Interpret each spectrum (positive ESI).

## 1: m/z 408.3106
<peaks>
81.0698(9%) <C6H9+>
83.0852(5%) <C6H11+>
93.0698(7%) <C7H9+>
95.0852(7%) <C7H11+>
103.1313(3%)
105.0699(10%) <C8H9+>
107.0853(9%) <C8H11+>
119.0854(9%) <C9H11+>
121.1010(4%)
131.0859(8%) <C10H11+>
133.1012(5%) <C10H13+>
145.1013(9%) <C11H13+>
147.1169(12%) <C11H15+>
157.1004(3%)
159.1164(8%) <C12H15+>
161.1326(7%) <C12H17+>
173.1320(3%)
181.1218(4%)
181.1429(3%)
185.1323(5%) <C14H17+>
199.1472(6%) <C15H19+>
209.1326(6%) <C16H17+>
213.1636(8%) <C16H21+>
227.1422(4%)
227.1783(6%)
239.1785(7%)
245.1532(9%)
319.2427(6%) <C24H31+ (H11NO4 lost)>
319.9471(4%)
337.2507(3%)
355.2186(6%)
355.2624(100%) <C24H35O2+ (2 H2O + NH3 lost)>
373.2731(40%) <C24H37O3+ (H2O + NH3 lost)>
</peaks>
Composition C24H42NO4+; not identified further. Class: Steroids and steroid derivatives. Estimated probability 1.00. Eluted at 369 s.
Chance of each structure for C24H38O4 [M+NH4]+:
- Apocholic acid, CC(CCC(=O)O)C1CCC2=C3CCC4CC(O)CCC4(C)C3CC(O)C21C: 0.37
- 7alpha-hydroxy-3-oxo-5beta-cholan-24-oate, CC(CCC(=O)O)C1CCC2C3C(O)CC4CC(=O)CCC4(C)C3CCC12C: 0.07
- not listed: 0.56

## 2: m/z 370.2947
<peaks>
60.0809(10%) <C3H10N+>
85.0283(100%) <C4H5O2+>
91.0685(5%)
311.2216(4%) <C18H31O4+ (C3H9N lost)>
370.2943(39%) <C21H40NO4+ (precursor)>
</peaks>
CAR 14:1, C21H39NO4, [M+H]+; acylcarnitine by its class-specific fragments. Eluted at 385 s.

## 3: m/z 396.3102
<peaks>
71.0490(7%) <C4H7O+>
85.0283(19%) <C4H5O2+>
99.0439(100%) <C5H7O2+>
117.0545(6%) <C5H9O3+>
177.0909(9%) <C11H13O2+>
297.8953(6%)
396.3104(31%) <C23H42NO4+ (precursor)>
</peaks>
Composition C23H42NO4+; not identified further. Estimated probability 0.99. Eluted at 395 s.

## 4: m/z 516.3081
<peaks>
60.0809(16%) <C3H10N+>
86.0963(43%) <C5H12N+>
104.1069(100%) <C5H14NO+>
124.9997(22%) <C2H6O4P+>
184.0730(81%) <C5H15NO4P+>
212.1514(3%)
498.2967(6%) <C26H45NO6P+ (H2O lost)>
516.3074(32%) <C26H47NO7P+ (precursor)>
</peaks>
[M+H]+ of LPC 18:4, C26H46NO7P (rule-based lipid annotation). Eluted at 405 s.

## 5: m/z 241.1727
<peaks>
55.0544(13%) <C4H7+>
59.9903(3%) <CH2NS+>
77.0167(10%)
83.0854(33%) <C6H11+ from *C1CCCCC1>
100.1119(51%) <C6H14N+ from *NC1CCCCC1>
142.0683(3%) <C7H12NS+ from *C(=S)NC1CCCCC1>
159.0948(6%) <C7H15N2S+ from *NC(=S)NC1CCCCC1>
241.1728(100%) <C13H25N2S+ (precursor)>
</peaks>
Neutral formula C13H24N2S ([M+H]+); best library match N,N'-Dicyclohexylthiourea, SMILES S=C(NC1CCCCC1)NC1CCCCC1. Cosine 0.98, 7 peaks. Eluted at 399 s.

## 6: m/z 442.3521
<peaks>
57.0335(4%)
60.0809(12%) <C3H10N+>
81.0696(3%)
85.0283(100%) <C4H5O2+>
95.0854(4%) <C7H11+>
144.1014(5%) <C7H14NO2+>
145.0496(5%) <C6H9O4+>
442.3521(61%) <C25H48NO5+ (precursor)>
</peaks>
[M+H]+ of CAR 18:1;O, C25H47NO5 (rule-based lipid annotation). The places of the oxygens and of any double bond are not determined. Eluted at 412 s.

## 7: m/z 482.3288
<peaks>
75.0262(100%) <C3H7S+>
81.0696(4%)
92.0527(20%) <C3H10NS+>
93.0696(7%) <C7H9+>
95.0853(4%) <C7H11+>
105.0700(5%) <C8H9+>
107.0856(5%) <C8H11+>
119.0855(5%) <C9H11+>
121.1008(6%) <C9H13+>
131.0855(5%) <C10H11+>
133.1012(11%) <C10H13+>
143.0855(5%) <C11H11+>
145.1017(4%) <C11H13+>
147.1169(8%) <C11H15+>
157.1010(4%) <C12H13+>
159.1168(9%) <C12H15+>
159.9547(3%)
171.1175(4%) <C13H15+>
174.0948(6%) <C8H16NOS+>
185.1319(4%)
187.1470(4%) <C14H19+>
199.1470(5%) <C15H19+>
201.1629(5%) <C15H21+>
209.1324(12%) <C16H17+>
211.1469(4%)
213.1643(8%) <C16H21+>
227.1416(5%)
227.1792(4%)
229.1571(4%)
241.1588(4%)
319.2415(5%) <C24H31+>
337.2506(19%)
355.2644(4%)
390.0087(4%)
428.2977(63%) <C27H42NOS+ (3 H2O lost)>
446.3075(48%) <C27H44NO2S+ (2 H2O lost)>
</peaks>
Likely formula C27H47NO4S ([M+H]+, ion C27H48NO4S+). Class: Steroids and steroid derivatives. Estimated probability 0.97. Eluted at 379 s.
Chance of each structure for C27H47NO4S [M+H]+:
- CSCCNC(=O)CCC(C)C1CCC2C3C(O)CC4CC(O)CCC4(C)C3CC(O)C12C: 0.45
- CSCCNC(=O)CCC(C)C1CCC2C3C(O)C(O)C4CC(O)CCC4(C)C3CCC12C: 0.14
- CSCCNC(=O)CCC(C)C1C(O)CC2C3C(O)CC4CC(O)CCC4(C)C3CCC21C (in silico): 0.03
- not listed: 0.38

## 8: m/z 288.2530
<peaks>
57.0701(10%) <C4H9+>
70.0651(21%) <C4H8N+>
81.9929(3%)
88.0756(51%) <C4H10NO+>
91.0617(5%)
106.0862(100%) <C4H12NO2+>
213.1780(4%)
227.2010(18%) <C14H27O2+ (C2H7NO lost)>
288.2522(20%) <C16H34NO3+ (precursor)>
</peaks>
Putatively Lauryl diethanolamide (C16H33NO3, [M+H]+): CCCCCCCCCCCC(=O)N(CCO)CCO Branching and double-bond position are not determined by this spectrum. Belongs to Fatty Acyls. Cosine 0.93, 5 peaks. Eluted at 412 s.

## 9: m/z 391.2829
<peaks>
67.0543(7%) <C5H7+>
79.0539(6%) <C6H7+>
81.0697(18%) <C6H9+>
93.0698(15%) <C7H9+>
95.0853(16%) <C7H11+>
105.0698(19%) <C8H9+>
107.0854(18%) <C8H11+>
109.1013(9%) <C8H13+>
119.0853(16%) <C9H11+>
121.1010(10%) <C9H13+>
131.0855(8%) <C10H11+>
133.1010(15%) <C10H13+>
135.1166(9%) <C10H15+>
143.0854(5%) <C11H11+>
145.1011(15%) <C11H13+>
147.1167(15%) <C11H15+>
149.1323(5%) <C11H17+>
157.1017(6%) <C12H13+>
159.1166(14%) <C12H15+>
161.1321(11%) <C12H17+>
173.1323(6%) <C13H17+>
185.1327(7%) <C14H17+>
187.1479(5%) <C14H19+>
199.1482(8%) <C15H19+>
201.1637(5%) <C15H21+>
213.1636(14%) <C16H21+>
227.1786(7%) <C17H23+>
255.2102(23%) <C19H27+>
257.2262(12%) <C19H29+>
273.2210(7%) <C19H29O+>
285.2572(6%) <C21H33+>
313.2519(7%) <C22H33O+ (C2H6O3 lost)>
331.2626(20%) <C22H35O2+ (C2H4O2 lost)>
337.2525(8%) <C24H33O+ (3 H2O lost)>
355.2623(100%) <C24H35O2+ (2 H2O lost)>
373.2726(15%) <C24H37O3+ (H2O lost)>
</peaks>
Composition C24H39O4+; not identified further. Class: Steroids and steroid derivatives. Estimated probability 1.00. Eluted at 370 s.

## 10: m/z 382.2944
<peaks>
55.0544(6%) <C4H7+>
57.0337(3%) <C3H5O+>
60.0809(20%) <C3H10N+>
67.0542(4%) <C5H7+>
69.0698(59%) <C5H9+>
81.0697(6%) <C6H9+>
83.0855(5%) <C6H11+>
85.0283(100%) <C4H5O2+>
95.0853(4%) <C7H11+>
109.1011(12%) <C8H13+>
123.1167(9%) <C9H15+>
144.1017(5%) <C7H14NO2+>
382.2944(85%) <C22H40NO4+ (precursor)>
</peaks>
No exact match. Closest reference: CAR 18:2 ([M+H]+ 424.3421), shifted by -42.0470 (-C3H6). Formula C22H39NO4, [M+H]+. Reads as C3H6 fewer (shorter chain). The link is tentative. Eluted at 375 s.

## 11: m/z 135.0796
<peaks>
79.0541(6%) <C6H7+ (C3H4O lost)>
91.0540(15%) <C7H7+ (C2H4O lost)>
105.0695(17%) <C8H9+ (CH2O lost)>
107.0489(4%) <C7H7O+ (C2H4 lost)>
107.0854(100%) <C8H11+ (CO lost)>
109.0647(9%) <C7H9O+ (C2H2 lost)>
119.0600(5%)
126.1209(3%)
135.0799(9%) <C9H11O+ (precursor)>
</peaks>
Composition C9H11O+; not identified further. Class: Benzene and substituted derivatives. May be an in-source fragment. Estimated probability 1.00. Eluted at 400 s.

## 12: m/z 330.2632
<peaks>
57.0700(13%) <C4H9+>
70.0651(8%) <C4H8N+>
71.0855(5%) <C5H11+>
73.0283(99%) <C3H5O2+>
116.0706(6%) <C5H10NO2+>
141.8856(3%)
151.0527(3%)
212.2366(10%) <C14H30N+>
258.2413(5%)
274.7333(3%)
284.2576(23%) <C17H34NO2+ (CH2O2 lost)>
285.0388(3%)
330.2632(100%) <C18H36NO4+ (precursor)>
</peaks>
Composition C18H36NO4+; not identified further. Estimated probability 0.99. Eluted at 381 s.

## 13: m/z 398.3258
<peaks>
60.0809(12%) <C3H10N+>
85.0283(100%) <C4H5O2+>
398.3257(48%) <C23H44NO4+ (precursor)>
</peaks>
[M+H]+ of CAR 16:1, C23H43NO4 (rule-based lipid annotation). Eluted at 411 s.

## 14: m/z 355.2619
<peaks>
55.0545(5%) <C4H7+>
67.0542(3%) <C5H7+>
79.0540(6%) <C6H7+>
81.0697(11%) <C6H9+>
85.0647(3%) <C5H9O+>
93.0698(8%) <C7H9+>
95.0854(9%) <C7H11+>
105.0698(14%) <C8H9+>
107.0855(12%) <C8H11+>
109.1014(5%) <C8H13+>
119.0854(15%) <C9H11+>
121.1011(5%) <C9H13+>
131.0855(5%) <C10H11+>
133.1012(10%) <C10H13+>
135.1168(4%) <C10H15+>
143.0856(4%) <C11H11+>
145.1011(13%) <C11H13+>
147.1167(7%) <C11H15+>
157.1008(6%) <C12H13+>
159.1167(11%) <C12H15+>
161.1325(5%) <C12H17+>
171.1165(4%) <C13H15+>
173.1319(4%) <C13H17+>
183.1166(4%) <C14H15+>
185.1328(5%) <C14H17+>
199.1478(8%) <C15H19+>
201.1638(4%) <C15H21+>
211.1479(3%) <C16H19+>
213.1637(9%) <C16H21+>
227.1791(3%) <C17H23+>
239.1799(5%) <C18H23+>
245.1521(5%)
254.2024(4%) <C19H26+•>
319.2414(4%) <C24H31+ (2 H2O lost)>
337.2518(4%) <C24H33O+ (H2O lost)>
355.2625(100%) <C24H35O2+ (precursor)>
</peaks>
Composition C24H35O2+; not identified further. May be an in-source fragment. Estimated probability 1.00. Eluted at 370 s.

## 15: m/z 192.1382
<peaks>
72.0445(5%) <C3H6NO+>
91.0651(5%)
100.0756(6%) <C5H10NO+ (C7H8 lost)>
109.0648(13%) <C7H9O+ (C5H9N lost)>
119.0491(100%) <C8H7O+ (C4H11N lost)>
146.0953(4%)
179.0731(4%)
192.1381(66%) <C12H18NO+ (precursor)>
</peaks>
Composition C12H18NO+; not identified further. Class: Benzene and substituted derivatives. Estimated probability 1.00. Eluted at 406 s.

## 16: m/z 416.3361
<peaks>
57.0337(3%)
57.0700(4%) <C4H9+>
57.9694(3%)
60.0809(9%) <C3H10N+>
85.0283(100%) <C4H5O2+>
91.0632(6%)
102.1365(4%)
119.0854(62%) <C9H11+>
120.0888(15%)
135.0805(7%) <C9H11O+>
261.1753(5%)
282.3114(4%)
356.7944(5%)
416.3362(63%) <C23H46NO5+ (precursor)>
</peaks>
[M+H]+ of CAR 16:0;O, C23H45NO5 (rule-based lipid annotation). Eluted at 404 s.

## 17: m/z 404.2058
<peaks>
57.0336(3%)
69.0335(15%) <C4H5O+>
83.0490(4%) <C5H7O+>
85.0283(5%) <C4H5O2+>
93.0698(19%) <C7H9+>
105.0698(100%) <C8H9+>
111.0439(4%) <C6H7O2+>
121.0647(39%) <C8H9O+>
129.0545(5%) <C6H9O3+>
147.0650(5%) <C6H11O4+>
267.1218(3%)
</peaks>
Likely formula C22H26O6 ([M+NH4]+, ion C22H30NO6+). Estimated probability 0.98. Eluted at 375 s.
Chance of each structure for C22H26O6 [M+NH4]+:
- Cc1ccc(C2OC3COC(c4ccc(C)cc4)OC3C(C(O)CO)O2)cc1: 0.47
- Cc1ccc(C2OCC(C(O)C(O)C3COC(c4ccc(C)cc4)O3)O2)cc1: 0.09
- Cc1ccccc1C1OC2COC(c3ccccc3C)OC2C(C(O)CO)O1: 0.04
- Cc1ccc(C2OCC(C3OC(c4ccc(C)cc4)OC3C(O)CO)O2)cc1: 0.03
- not listed: 0.37

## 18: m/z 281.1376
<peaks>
55.0545(4%) <C4H7+>
57.0336(16%) <C3H5O+>
61.0285(13%) <C2H5O2+>
69.0335(50%) <C4H5O+>
81.0335(7%) <C5H5O+>
83.0489(12%) <C5H7O+>
85.0284(16%) <C4H5O2+>
91.0391(9%) <C3H7O3+>
91.0544(5%) <C7H7+>
99.0444(3%)
105.0701(5%) <C8H9+>
107.0854(72%) <C8H11+>
109.0647(5%) <C7H9O+>
111.0442(7%) <C6H7O2+>
119.0855(7%) <C9H11+>
129.0542(12%) <C6H9O3+>
135.0803(100%) <C9H11O+>
147.0650(9%) <C6H11O4+>
263.1632(3%)
</peaks>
Composition C15H21O5+; not identified further. Estimated probability 1.00. Eluted at 401 s.
Chance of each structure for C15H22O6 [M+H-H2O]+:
- Cc1ccc(C2OC(CO)C(O)C(C(O)CO)O2)cc1C: 0.27
- Cc1ccc(C2OCC(O)C(C(O)C(O)CO)O2)cc1C: 0.09
- Cc1ccc(C2OCC(O)C(C(O)C(O)CO)O2)c(C)c1: 0.07
- not listed: 0.57

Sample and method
Organism: Mus musculus
MS platform: Q Exactive
Extract: 70% methanol
Genotype: Baat knockout
Material: liver
Study: BAAT knockout mouse metabolome
Accession: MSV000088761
